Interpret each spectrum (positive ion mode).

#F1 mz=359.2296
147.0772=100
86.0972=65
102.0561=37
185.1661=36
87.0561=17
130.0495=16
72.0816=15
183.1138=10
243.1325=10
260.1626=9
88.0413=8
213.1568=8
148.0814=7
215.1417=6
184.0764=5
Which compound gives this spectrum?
Fragments: 147.0772 C5H11N2O3+, 102.0561 C4H8NO2+, 86.0972 C5H12N+. Ion C16H31N4O5+, likely [M+H]+ of C16H30N4O5; structure open. Eluted at 131 s.
Ranked candidates for C16H30N4O5 [M+H]+: 12% Leu-Val-Gln, CC(C)CC(N)C(=O)NC(C(=O)NC(CCC(N)=O)C(=O)O)C(C)C | 6% Ile-Val-Gln, CCC(C)C(N)C(=O)NC(C(=O)NC(CCC(N)=O)C(=O)O)C(C)C | 82% something else

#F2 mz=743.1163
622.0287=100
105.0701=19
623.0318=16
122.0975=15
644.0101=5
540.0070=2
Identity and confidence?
Peaks explained: 644.0101 C20H9F3N7O15+, 105.0701 C8H9+. Formula only (level 4): C26H21F3N8O15, [M+H]+. Eluted at 52 s.

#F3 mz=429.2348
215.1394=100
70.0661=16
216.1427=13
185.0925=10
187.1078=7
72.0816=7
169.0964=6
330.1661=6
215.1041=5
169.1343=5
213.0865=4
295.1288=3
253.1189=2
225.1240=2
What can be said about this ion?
Peaks explained: 215.1394 C10H19N2O3+, 187.1078 C8H15N2O3+, 185.0925 C8H13N2O3+, 70.0661 C4H8N+. Ion C19H33N4O7+, likely [M+H]+ of C19H32N4O7; structure open. Eluted at 146 s.
Ranked candidates for C19H32N4O7 [M+H]+: 22% CC(C)C(N)C(=O)NC(CC(=O)O)C(=O)N1CCCC1C(=O)NC(C(=O)O)C(C)C (in silico) | 78% something else

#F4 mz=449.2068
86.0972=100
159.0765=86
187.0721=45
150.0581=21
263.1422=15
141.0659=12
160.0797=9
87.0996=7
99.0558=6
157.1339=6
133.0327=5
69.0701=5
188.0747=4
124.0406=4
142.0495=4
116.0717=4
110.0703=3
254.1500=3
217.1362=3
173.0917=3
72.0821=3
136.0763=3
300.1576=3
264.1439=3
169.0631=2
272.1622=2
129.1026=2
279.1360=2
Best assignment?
Fragments: 187.0721 C7H11N2O4+, 159.0765 C6H11N2O3+, 86.0972 C5H12N+. Ion C18H33N4O7S+, likely [M+H]+ of C18H32N4O7S; structure open. Class: Polypeptides. Eluted at 169 s.

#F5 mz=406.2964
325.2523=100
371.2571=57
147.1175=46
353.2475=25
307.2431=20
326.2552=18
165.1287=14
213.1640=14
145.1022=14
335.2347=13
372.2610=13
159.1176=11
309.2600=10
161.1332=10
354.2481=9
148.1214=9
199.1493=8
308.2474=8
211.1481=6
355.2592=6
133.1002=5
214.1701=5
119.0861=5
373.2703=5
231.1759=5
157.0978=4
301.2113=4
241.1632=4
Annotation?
Fragments: 353.2475 C24H33O2+, 325.2523 C23H33O+, 307.2431 C23H31+, 213.1640 C16H21+, 165.1287 C11H17O+, 147.1175 C11H15+. Ion C24H40NO4+, likely [M+NH4]+ of C24H36O4; structure open. Class: Steroids and steroid derivatives. Eluted at 350 s.
Ranked candidates for C24H36O4 [M+NH4]+: 45% 3,12-Diketocholanic acid, CC(CCC(=O)O)C1CCC2C3CCC4CC(=O)CCC4(C)C3CC(=O)C12C | 7% 3,7-Diketocholanic acid, CC(CCC(=O)O)C1CCC2C3C(=O)CC4CC(=O)CCC4(C)C3CCC12C | 48% something else

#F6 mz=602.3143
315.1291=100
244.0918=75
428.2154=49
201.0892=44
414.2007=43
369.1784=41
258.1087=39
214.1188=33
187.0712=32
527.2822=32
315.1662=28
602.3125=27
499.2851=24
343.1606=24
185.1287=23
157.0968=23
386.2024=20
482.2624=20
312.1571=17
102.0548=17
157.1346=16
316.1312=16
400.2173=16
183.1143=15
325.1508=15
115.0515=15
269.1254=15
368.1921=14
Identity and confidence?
Fragments: 428.2154 C18H30N5O7+, 369.1784 C16H25N4O6+, 315.1291 C11H23O10+, 258.1087 C10H16N3O5+, 214.1188 C9H16N3O3+, 201.0892 C9H9N6+. Ion C25H44N7O10+, likely [M+H]+ of C25H43N7O10; structure open. Class: Polypeptides. Eluted at 160 s.

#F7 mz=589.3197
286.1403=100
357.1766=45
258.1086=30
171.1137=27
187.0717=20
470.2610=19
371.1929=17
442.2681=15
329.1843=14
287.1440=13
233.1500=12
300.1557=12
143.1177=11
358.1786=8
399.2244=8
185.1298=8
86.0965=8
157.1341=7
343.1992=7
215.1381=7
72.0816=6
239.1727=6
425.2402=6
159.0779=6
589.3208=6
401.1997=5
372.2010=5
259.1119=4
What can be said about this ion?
Assigned ions: 470.2610 C21H36N5O7+, 442.2681 C20H36N5O6+, 286.1403 C12H20N3O5+, 258.1086 C10H16N3O5+, 187.0717 C7H11N2O4+, 171.1137 C8H15N2O2+. Ion C25H45N6O10+, likely [M+H]+ of C25H44N6O10; structure open. Class: Carboxylic acids and derivatives. Eluted at 164 s.

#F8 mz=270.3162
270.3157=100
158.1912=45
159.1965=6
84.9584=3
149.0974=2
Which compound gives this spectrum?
The ion is C18H40N+. Class: Organonitrogen compounds. Eluted at 370 s.

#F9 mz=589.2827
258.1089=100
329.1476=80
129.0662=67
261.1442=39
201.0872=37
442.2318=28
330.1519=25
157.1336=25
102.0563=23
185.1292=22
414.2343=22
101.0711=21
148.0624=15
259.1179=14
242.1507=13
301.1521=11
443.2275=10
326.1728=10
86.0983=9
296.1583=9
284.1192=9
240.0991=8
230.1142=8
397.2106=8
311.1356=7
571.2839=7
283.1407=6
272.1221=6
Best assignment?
Ion C24H41N6O11+, likely [M+H]+ of C24H40N6O11; structure open. Eluted at 145 s.

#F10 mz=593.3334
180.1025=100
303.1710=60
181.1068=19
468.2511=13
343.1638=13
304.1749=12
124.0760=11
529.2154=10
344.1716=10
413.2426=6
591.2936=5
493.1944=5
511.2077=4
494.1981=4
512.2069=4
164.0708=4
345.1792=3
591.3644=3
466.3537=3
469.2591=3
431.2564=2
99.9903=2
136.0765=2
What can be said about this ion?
Fragments: 468.2511 C26H34N3O5+, 303.1710 C17H23N2O3+, 180.1025 C10H14NO2+, 124.0760 C7H10NO+. Ion C33H45N4O6+, likely [M+H]+ of C33H44N4O6; structure open. Class: Tetrapyrroles and derivatives. Eluted at 323 s.
Ranked candidates for C33H44N4O6 [M+H]+: 47% Urobilinogen, CCC1=C(C)C(Cc2[nH]c(Cc3[nH]c(CC4NC(=O)C(C)=C4CC)c(C)c3CCC(=O)O)c(CCC(=O)O)c2C)NC1=O | 14% CCC1=C(C)C(Cc2[nH]c(Cc3[nH]c(CC4NC(=O)C(CC)=C4C)c(C)c3CCC(=O)O)c(CCC(=O)O)c2C)NC1=O | 39% something else

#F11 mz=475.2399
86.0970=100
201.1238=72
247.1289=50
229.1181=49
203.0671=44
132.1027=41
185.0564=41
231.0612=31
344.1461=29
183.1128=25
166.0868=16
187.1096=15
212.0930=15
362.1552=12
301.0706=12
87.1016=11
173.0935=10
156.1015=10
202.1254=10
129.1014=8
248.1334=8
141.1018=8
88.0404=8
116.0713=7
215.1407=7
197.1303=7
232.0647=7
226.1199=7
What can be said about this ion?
Fragments: 247.1289 C10H19N2O5+, 229.1181 C10H17N2O4+, 201.1238 C9H17N2O3+, 86.0970 C5H12N+. Ion C20H35N4O9+, likely [M+H]+ of C20H34N4O9; structure open. Class: Polypeptides. Eluted at 175 s.

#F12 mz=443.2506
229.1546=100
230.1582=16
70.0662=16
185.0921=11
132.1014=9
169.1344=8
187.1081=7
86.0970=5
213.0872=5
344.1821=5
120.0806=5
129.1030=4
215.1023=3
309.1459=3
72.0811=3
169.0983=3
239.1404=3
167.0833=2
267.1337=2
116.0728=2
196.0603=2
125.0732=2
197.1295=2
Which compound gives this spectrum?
Assigned ions: 229.1546 C11H21N2O3+, 70.0662 C4H8N+. Ion C20H35N4O7+, likely [M+H]+ of C20H34N4O7; structure open. Eluted at 181 s.
Ranked candidates for C20H34N4O7 [M+H]+: 7% CC(C)CC(NC(=O)C1CCCN1C(=O)C(NC(=O)C(N)CC(=O)O)C(C)C)C(=O)O (in silico) | 4% CCC(C)C(NC(=O)C1CCCN1C(=O)C(NC(=O)C(N)CC(=O)O)C(C)C)C(=O)O (in silico) | 89% something else

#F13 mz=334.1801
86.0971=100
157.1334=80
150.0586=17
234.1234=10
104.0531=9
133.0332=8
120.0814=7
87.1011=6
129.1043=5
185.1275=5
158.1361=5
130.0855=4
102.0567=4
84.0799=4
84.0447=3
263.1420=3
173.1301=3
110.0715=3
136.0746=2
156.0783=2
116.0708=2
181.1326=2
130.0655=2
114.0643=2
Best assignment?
Main product ions: 234.1234 C12H16N3O2+, 157.1334 C8H17N2O+, 150.0586 C5H12NO2S+, 120.0814 C8H10N+, 104.0531 C4H10NS+, 86.0971 C5H12N+. Ion C14H28N3O4S+, likely [M+H]+ of C14H27N3O4S; structure open. Eluted at 158 s.
Ranked candidates for C14H27N3O4S [M+H]+: 30% Ala-Ile-Met, CCC(C)C(NC(=O)C(C)N)C(=O)NC(CCSC)C(=O)O | 8% Ala-Leu-Met, CSCCC(NC(=O)C(CC(C)C)NC(=O)C(C)N)C(=O)O | 62% something else

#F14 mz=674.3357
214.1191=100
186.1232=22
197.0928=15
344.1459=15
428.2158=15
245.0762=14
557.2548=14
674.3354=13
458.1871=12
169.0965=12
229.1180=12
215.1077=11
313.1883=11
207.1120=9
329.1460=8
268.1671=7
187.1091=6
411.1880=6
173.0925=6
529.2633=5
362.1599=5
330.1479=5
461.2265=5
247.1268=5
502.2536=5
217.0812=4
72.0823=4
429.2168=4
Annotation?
Fragment formulas: 214.1191 C9H16N3O3+, 197.0928 C9H13N2O3+. Ion C28H48N7O12+, likely [M+H]+ of C28H47N7O12; structure open. Class: Carboxylic acids and derivatives. Eluted at 179 s.

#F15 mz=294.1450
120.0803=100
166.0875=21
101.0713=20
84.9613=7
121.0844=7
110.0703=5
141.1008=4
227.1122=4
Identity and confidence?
Fragment formulas: 166.0875 C9H12NO2+, 120.0803 C8H10N+, 101.0713 C4H9N2O+. Ion C14H20N3O4+, likely [M+H]+ of C14H19N3O4; structure open. Eluted at 110 s.

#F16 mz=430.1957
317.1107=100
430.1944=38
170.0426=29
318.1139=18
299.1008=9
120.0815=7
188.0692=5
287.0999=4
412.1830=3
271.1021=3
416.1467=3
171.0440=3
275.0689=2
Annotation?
Fragments: 317.1107 C14H18N2NaO5+, 299.1008 C14H16N2NaO4+, 170.0426 C5H9NNaO4+. Ion C20H29N3NaO6+, likely [M+Na]+ of C20H29N3O6; structure open. Class: Polypeptides. Eluted at 236 s.

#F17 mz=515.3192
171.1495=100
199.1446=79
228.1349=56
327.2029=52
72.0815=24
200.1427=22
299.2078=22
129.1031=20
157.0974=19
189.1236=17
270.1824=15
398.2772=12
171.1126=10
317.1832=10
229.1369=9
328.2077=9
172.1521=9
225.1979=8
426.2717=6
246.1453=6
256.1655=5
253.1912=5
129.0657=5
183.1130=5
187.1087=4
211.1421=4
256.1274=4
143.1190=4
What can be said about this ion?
Main product ions: 228.1349 C10H18N3O3+, 199.1446 C10H19N2O2+, 171.1495 C9H19N2O+. Ion C23H43N6O7+, likely [M+H]+ of C23H42N6O7; structure open. Eluted at 161 s.
Ranked candidates for C23H42N6O7 [M+H]+: 17% CC(NC(=O)C(NC(=O)CNC(=O)C(C)NC(=O)C(NC(=O)C(N)C(C)C)C(C)C)C(C)C)C(=O)O (in silico) | 83% something else

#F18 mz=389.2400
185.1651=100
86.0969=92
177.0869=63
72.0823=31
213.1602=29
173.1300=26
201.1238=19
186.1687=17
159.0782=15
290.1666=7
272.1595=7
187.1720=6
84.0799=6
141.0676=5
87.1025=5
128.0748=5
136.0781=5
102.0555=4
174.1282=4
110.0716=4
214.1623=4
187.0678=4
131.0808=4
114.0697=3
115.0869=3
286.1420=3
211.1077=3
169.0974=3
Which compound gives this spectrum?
Fragment formulas: 213.1602 C11H21N2O2+, 185.1651 C10H21N2O+, 177.0869 C6H13N2O4+, 86.0969 C5H12N+. Ion C17H33N4O6+, likely [M+H]+ of C17H32N4O6; structure open. Class: Polypeptides. Eluted at 138 s.

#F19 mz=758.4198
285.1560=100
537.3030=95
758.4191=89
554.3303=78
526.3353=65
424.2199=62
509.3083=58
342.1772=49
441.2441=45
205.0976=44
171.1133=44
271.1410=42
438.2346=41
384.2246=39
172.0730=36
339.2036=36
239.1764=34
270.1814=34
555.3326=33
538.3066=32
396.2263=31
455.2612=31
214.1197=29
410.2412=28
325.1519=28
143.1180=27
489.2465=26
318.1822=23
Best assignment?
Fragments: 554.3303 C25H44N7O7+, 526.3353 C24H44N7O6+. Ion C36H56N9O9+, likely [M+H]+ of C36H55N9O9; structure open. Class: Polypeptides. Eluted at 244 s.

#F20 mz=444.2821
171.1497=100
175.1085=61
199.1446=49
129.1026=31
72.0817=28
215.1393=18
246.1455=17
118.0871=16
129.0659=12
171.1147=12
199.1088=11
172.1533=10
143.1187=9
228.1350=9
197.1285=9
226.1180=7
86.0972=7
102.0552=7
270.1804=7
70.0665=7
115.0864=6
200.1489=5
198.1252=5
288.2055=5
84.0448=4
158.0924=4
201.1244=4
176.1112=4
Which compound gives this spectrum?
Assigned ions: 199.1446 C10H19N2O2+, 175.1085 C7H15N2O3+, 171.1497 C9H19N2O+. Ion C20H38N5O6+, likely [M+H]+ of C20H37N5O6; structure open. Class: Polypeptides. Eluted at 164 s.
Ranked candidates for C20H37N5O6 [M+H]+: 21% CC(NC(=O)C(NC(=O)C(N)C(C)C)C(C)C)C(=O)NCC(=O)NC(C(=O)O)C(C)C (in silico) | 79% something else

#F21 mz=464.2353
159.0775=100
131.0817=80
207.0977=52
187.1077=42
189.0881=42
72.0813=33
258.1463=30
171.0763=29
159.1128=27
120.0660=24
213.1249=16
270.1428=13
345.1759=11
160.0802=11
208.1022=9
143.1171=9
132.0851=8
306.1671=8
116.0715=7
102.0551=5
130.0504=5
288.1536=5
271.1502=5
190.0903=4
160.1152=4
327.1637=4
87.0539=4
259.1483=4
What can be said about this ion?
Assigned ions: 159.0775 C6H11N2O3+, 131.0817 C5H11N2O2+. Ion C18H34N5O9+, likely [M+H]+ of C18H33N5O9; structure open. Eluted at 35 s.
Ranked candidates for C18H33N5O9 [M+H]+: 21% CC(NC(=O)C(N)CO)C(=O)NC(C(=O)NC(CO)C(=O)NC(C(=O)O)C(C)O)C(C)C (in silico) | 79% something else

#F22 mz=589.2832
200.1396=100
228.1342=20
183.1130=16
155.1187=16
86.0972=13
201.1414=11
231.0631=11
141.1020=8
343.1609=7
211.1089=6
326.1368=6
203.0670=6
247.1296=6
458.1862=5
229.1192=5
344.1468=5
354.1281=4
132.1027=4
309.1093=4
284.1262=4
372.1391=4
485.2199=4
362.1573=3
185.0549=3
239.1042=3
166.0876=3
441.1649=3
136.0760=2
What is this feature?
Fragment formulas: 231.0631 C9H7N6O2+, 228.1342 C10H18N3O3+, 200.1396 C9H18N3O2+, 183.1130 C9H15N2O2+, 155.1187 C8H15N2O+, 86.0972 C5H12N+. Ion C24H41N6O11+, likely [M+H]+ of C24H40N6O11; structure open. Eluted at 189 s.
Ranked candidates for C24H40N6O11 [M+H]+: 6% CCC(C)C(NC(=O)C(N)CC(N)=O)C(=O)NC(CC(=O)O)C(=O)NC(CC(=O)O)C(=O)NC(CC(C)C)C(=O)O (in silico) | 4% CC(C)CC(NC(=O)C(CC(=O)O)NC(=O)C(CC(=O)O)NC(=O)C(CC(C)C)NC(=O)C(N)CC(N)=O)C(=O)O (in silico) | 90% something else

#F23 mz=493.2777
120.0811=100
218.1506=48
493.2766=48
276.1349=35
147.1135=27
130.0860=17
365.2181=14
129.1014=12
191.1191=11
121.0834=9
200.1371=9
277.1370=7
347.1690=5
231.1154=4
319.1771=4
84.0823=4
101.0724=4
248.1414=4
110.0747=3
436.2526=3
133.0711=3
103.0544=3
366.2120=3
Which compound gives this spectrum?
Main product ions: 365.2181 C18H29N4O4+, 276.1349 C14H18N3O3+, 218.1506 C9H20N3O3+, 147.1135 C6H15N2O2+, 130.0860 C6H12NO2+, 120.0811 C8H10N+. Ion C23H37N6O6+, likely [M+H]+ of C23H36N6O6; structure open. Class: Polypeptides. Eluted at 45 s.
Ranked candidates for C23H36N6O6 [M+H]+: 15% CC(NC(=O)CN)C(=O)NC(Cc1ccccc1)C(=O)NC(C)C(=O)NC(CCCCN)C(=O)O (in silico) | 3% CC(N)C(=O)NCC(=O)NC(Cc1ccccc1)C(=O)NC(C)C(=O)NC(CCCCN)C(=O)O (in silico) | 82% something else

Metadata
Species: Acinonyx jubatus
MS platform: maXis
Preparation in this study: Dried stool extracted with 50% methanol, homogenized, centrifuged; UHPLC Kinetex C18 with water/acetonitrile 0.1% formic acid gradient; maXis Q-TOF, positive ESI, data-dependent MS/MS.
Material: feces
Health: healthy
Title: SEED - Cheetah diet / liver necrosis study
Keywords: cheetah, liver, diet, food, fecal
MassIVE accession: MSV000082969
